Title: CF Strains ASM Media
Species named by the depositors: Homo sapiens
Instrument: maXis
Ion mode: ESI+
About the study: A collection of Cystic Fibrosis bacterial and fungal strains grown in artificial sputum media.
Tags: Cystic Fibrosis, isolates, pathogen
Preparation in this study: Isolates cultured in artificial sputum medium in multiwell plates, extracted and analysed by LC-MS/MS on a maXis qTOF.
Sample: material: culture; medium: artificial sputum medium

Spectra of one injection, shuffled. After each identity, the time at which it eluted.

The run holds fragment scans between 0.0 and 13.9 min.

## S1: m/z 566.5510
strong (>30%): 264.2686 [C18H34N+] 282.2791 [C18H36NO+] 310.3100 [C20H40NO+]
medium (5-30%): 265.2700 252.2692 [C17H34N+] 283.2779 311.3177 548.5403 [C36H70NO2+ (H2O lost)] 266.2737 236.2336 288.1821 299.3069 327.3379 107.0887 328.3381 135.1211 265.1557 124.1090 102.0921 [C5H12NO+] 285.3168 [C19H41O+]
weak (<5%): 235.2765 133.0908 149.1320 [C11H17+] 434.2873 207.2046 264.1610 285.2933 304.2091
## S2: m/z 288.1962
strong (>30%): 175.0643 288.1966 [precursor] 188.0717 [C11H10NO2+ (C7H16 lost)] 186.0562
medium (5-30%): 286.1804 147.0662 146.0605 [C9H8NO+ (C9H18O lost)] 176.0667 189.0773 174.0555 [C10H8NO2+ (C8H18 lost)] 130.0675 201.0753 190.0815 162.0539 [C9H8NO2+ (C9H18 lost)] 93.0583 104.0518
weak (<5%): 152.0718 [C8H10NO2+ (C10H16 lost)] 272.1690 91.0576 132.0427 202.0904 244.1308 130.0312 159.0656 177.0709 203.0851 188.0378 148.0709
## S3: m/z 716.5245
strong (>30%): 575.5034 [C37H67O4+ (C2H8NO4P lost)] 576.5052
medium (5-30%): 577.5107 184.0732 [C5H15NO4P+] 135.1163 [C10H15+] 164.0055 408.2594 137.1085 339.3007 95.0871 123.1165 [C9H15+] 563.3893 167.1068 [C10H15O2+] 592.4852 [C36H67NO3P+ (C3H8O5 lost)] 571.4579 611.0440 375.3487 [C22H47O4+] 265.2473 713.6642 83.0853 [C6H11+] 247.2304 493.4369 [C28H62O4P+] 137.1317 [C10H17+] 282.2725 320.2513 603.5295 537.2490 714.5035
## S4: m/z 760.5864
strong (>30%): 184.0732 [C5H15NO4P+]
medium (5-30%): 185.0764 284.1657 [C18H22NO2+] 320.8917 223.1576 421.2303 145.0957 360.7168 643.1132 184.1061 305.2067 140.0757 267.1315 421.0050 138.0503 121.0103 317.1531 617.5173 [C39H69O5+ (C3H14NO3P lost)] 168.0639 518.3247 [C26H49NO7P+] 112.9998 [CH6O4P+] 199.1744 426.2420 237.1550 272.1681 483.2760 260.1631 [C16H22NO2+] 598.3005
## S5: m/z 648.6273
strong (>30%): 264.2688 [C18H34N+] 262.2508 [C18H32N+] 252.2682 [C17H34N+]
medium (5-30%): 282.2793 [C18H36NO+] 265.2720 646.4636 588.5554 250.2529 [C17H32N+] 645.3572 264.3101 632.6409 646.5912 646.6329 96.0832 133.1272 609.3986 645.4797 133.0928 181.0836 204.1340 645.6211 98.9847 137.0688 201.1120 263.2524 459.3782 305.2414 599.5118
## S6: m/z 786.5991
strong (>30%): 184.0731 [C5H15NO4P+]
medium (5-30%): 786.6006 [precursor] 86.0980 749.4124 185.0779 120.0826 124.9975 146.9765 182.0021 254.8263 594.6344 783.6884 97.0990 459.1689
weak (<5%): 183.9462 603.5137 750.4014 784.6236 167.1450 155.0888 421.2493 105.0127 784.5803 265.2598 293.1692 321.0837 506.3692 689.0005
## S7: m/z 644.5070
strong (>30%): 213.0759 [C10H13O5+] 264.2664 [C18H34N+] 195.0630 535.3229
medium (5-30%): 265.2733 282.2787 [C18H36NO+] 343.2088 [C18H31O6+] 185.0820 [C9H13O4+] 139.0743 [C8H11O2+] 211.0531 588.5300 644.5082 [precursor] 231.0880 [C10H15O6+] 229.0767 214.0787 587.5463 262.2554 167.0674 213.0276 477.3270 424.2009 336.2188 [C19H30NO4+] 179.1044 167.1016 536.3965 254.0752 110.1068 166.0882
## S8: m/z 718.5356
strong (>30%): 577.5170 [C37H69O4+ (C2H8NO4P lost)] 184.0726 [C5H15NO4P+]
medium (5-30%): 339.2905 [C21H39O3+] 578.5210 95.0835 239.2386 [C16H31O+] 304.1924 [C18H26NO3+] 363.2756 292.2543 265.2514 [C18H33O+] 215.1913 97.1040 577.5831 529.5582 239.0964 576.5165 405.2958 150.1334 340.3129 221.0747 578.6172 137.1292 225.2200 [C15H29O+] 241.1757 313.2754 [C19H37O3+] 445.8282 543.3055 93.0693 [C7H9+]
## S9: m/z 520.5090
strong (>30%): 264.2690 [C18H34N+] 265.2732
medium (5-30%): 282.2835 226.2539 [C15H32N+] 283.2670 520.5081 [precursor] 505.5209 280.2657 [C18H34NO+] 478.4033 395.9548 266.2741 517.3262 351.1728 517.5065 253.2748 377.0183 184.2028 264.3127 518.5652 131.0962 242.2765 382.9702 82.0629 260.1730 315.1671 252.2674 [C17H34N+] 518.3389 386.9836
## S10: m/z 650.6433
strong (>30%): 264.2675 [C18H34N+] 265.2717
medium (5-30%): 282.2816 [C18H36NO+] 648.4328 252.2678 [C17H34N+] 647.4333 618.6098 202.1452 [C10H20NO3+] 260.1664 633.3109 278.2789 238.2553 648.5698 267.2291 83.0490 [C5H7O+] 632.6253 201.2164 264.0217 310.3134 485.5732 284.2817 253.2655 413.4166 156.1405 283.2823 280.2588 177.0935 290.1720
## S11: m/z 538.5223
strong (>30%): 282.2798 [C18H36NO+] 264.2691 [C18H34N+]
medium (5-30%): 299.3064 283.2837 281.2980 256.2567 300.3058 265.2704 409.2441 266.2747 295.1438 281.8385 82.0640 [C5H8N+] 398.3791 284.2812 522.4789 109.1078 368.3380 95.0863 [C7H11+] 269.1857 467.3803 260.1985 282.1523 536.4828 318.7839 498.2796 269.1629 500.2872
## S12: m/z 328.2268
strong (>30%): 172.0755 [C11H10NO+ (C10H20O lost)] 159.0675 328.2260 [precursor] 158.0594 [C10H8NO+ (C11H22O lost)]
medium (5-30%): 198.0913 [C13H12NO+ (C8H18O lost)] 184.0750 [C12H10NO+ (C9H20O lost)] 310.3135 176.0703 [C10H10NO2+ (C11H20 lost)] 146.0631 188.0704 [C11H10NO2+ (C10H20 lost)] 202.0862 [C12H12NO2+ (C9H18 lost)] 160.0805 210.0958 226.1221 [C15H16NO+ (C6H14O lost)] 175.0630 311.3130 174.0538 [C10H8NO2+ (C11H22 lost)] 162.0553 [C9H8NO2+ (C12H22 lost)] 92.0614 183.0648 254.1513 274.1097 228.0572 186.0865 230.1152 197.0848 134.0651 106.0625
## S13: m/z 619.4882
strong (>30%): 321.2408
medium (5-30%): 322.2423 282.2845 558.0170 415.9731 540.0078 264.2715
weak (<5%): 323.2553 [C18H36NaO3+] 343.2277 455.9882 477.9914 310.9966 508.9769 131.0847 266.1352 270.9864 243.2923 267.1284 171.1005 186.9635 297.2394 331.9579 616.3970 319.2233 454.2038 289.9453 571.2916 155.8227
## S14: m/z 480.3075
strong (>30%): 339.2890 [C21H39O3+ (C2H8NO4P lost)] 308.2954 [C20H38NO+ (C3H9O6P lost)]
medium (5-30%): 135.1172 [C10H15+] 95.0842 97.0997 163.1457 147.0778 387.2159 340.3121 263.1210 309.3042 98.9850 [H4O4P+] 340.2857 [C20H38NO3+ (C3H9O4P lost)] 191.1931 155.0103 [C3H8O5P+] 168.1025 [C9H14NO2+] 392.1343 47.9503 111.1206 141.0088 225.0381 308.2596 [C19H34NO2+ (C4H13O5P lost)] 291.1850 165.1005 264.2960 105.0759 112.0823 203.1070 [C13H15O2+]
## S15: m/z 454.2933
strong (>30%): 313.2725 [C19H37O3+ (C2H8NO4P lost)]
medium (5-30%): 314.2794 74.0380 100.9823 283.2827 124.0203 210.9467 316.2759 186.0852 190.1942 257.2513 140.0711 [C7H10NO2+] 149.0121 229.0972 [C11H18O3P+] 272.9855 343.0841 216.0645 387.2025 98.9847 [H4O4P+] 168.1362 246.0846 317.2049 452.2613 244.1519 146.0576 413.2666 [C19H42O7P+ (C2H3N lost)] 143.0487 [C10H7O+] 185.1320 [C14H17+]
## S16: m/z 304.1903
strong (>30%): 175.0635
medium (5-30%): 188.0690 200.0708 202.0844 270.1940 146.0630 302.2151 288.1064 207.0896 168.0458 284.1622 189.0758 111.0787 115.9624 192.0626 184.1107 [C13H14N+ (C5H12O3 lost)] 230.1210 247.1081 154.0632 147.0778 65.9585 272.2105 178.0469 132.0856 272.1679 165.1133 203.0872 229.1029

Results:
S1 (566.5510): Cer 18:1;O2/18:0, C36H71NO3, [M+H]+; ceramide by its class-specific fragments. Double-bond positions are not determined. Retention 11.0 min.
S2 (288.1962): The ion is C18H26NO2+. Retention 12.9 min.
S3 (716.5245): The ion is C39H75NO8P+. Retention 13.1 min.
S4 (760.5864): Lipid: PC 34:1 (C42H82NO8P, [M+H]+). Retention 7.1 min.
S5 (648.6273): Lipid: Cer 42:2;O2 (C42H81NO3, [M+H]+). Only the total of carbons and double bonds is known. Retention 10.6 min.
S6 (786.5991): The ion is C44H85NO8P+. Confidence 0.99. Retention 8.0 min.
S7 (644.5070): HexCer 18:1;O2/12:0, C36H69NO8, [M+H]+; hexosylceramide by its class-specific fragments. Double-bond positions are not determined. Retention 11.1 min.
S8 (718.5356): The ion is C39H77NO8P+. Retention 8.0 min.
S9 (520.5090): Cer 18:1;O2/16:0, C34H67NO3, [M+H-H2O]+; ceramide by its class-specific fragments. Retention 12.6 min.
S10 (650.6433): [M+H]+ of Cer 18:1;O2/24:0, C42H83NO3 (rule-based lipid annotation). Double-bond positions are not determined. Retention 12.7 min.
S11 (538.5223): Cer 18:1;O2/16:0, C34H67NO3, [M+H]+; ceramide by its class-specific fragments. Double-bond positions are not determined. Retention 11.0 min.
S12 (328.2268): Ion C21H30NO2+, likely [M+H]+ of C21H29NO2; structure open. Likely class: Quinolines and derivatives. Confidence 0.92. Retention 7.0 min.
Ranked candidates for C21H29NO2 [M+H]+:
  CCCCCCC=CCCCCc1cc(O)c2ccccc2[n+]1[O-] (in silico): 0.09
  1-hydroxy-3-methyl-2-[(E)-undec-2-enyl]quinolin-4-one, CCCCCCCCC=CCc1c(C)c(=O)c2ccccc2n1O: 0.07
  other: 0.84
S13 (619.4882): The ion is C36H68NaO6+. Confidence 0.90. Retention 7.8 min.
S14 (480.3075): lysophosphatidylethanolamine; LPE 18:1; C23H46NO7P; [M+H]+. The chain is known only by its carbons and double bonds. Retention 6.8 min.
S15 (454.2933): Lipid: LPE 16:0 (C21H44NO7P, [M+H]+). Branching and the place of the chain on the backbone are not determined. Retention 6.7 min.
S16 (304.1903): The ion is C18H26NO3+. Confidence 0.93. Retention 9.2 min.
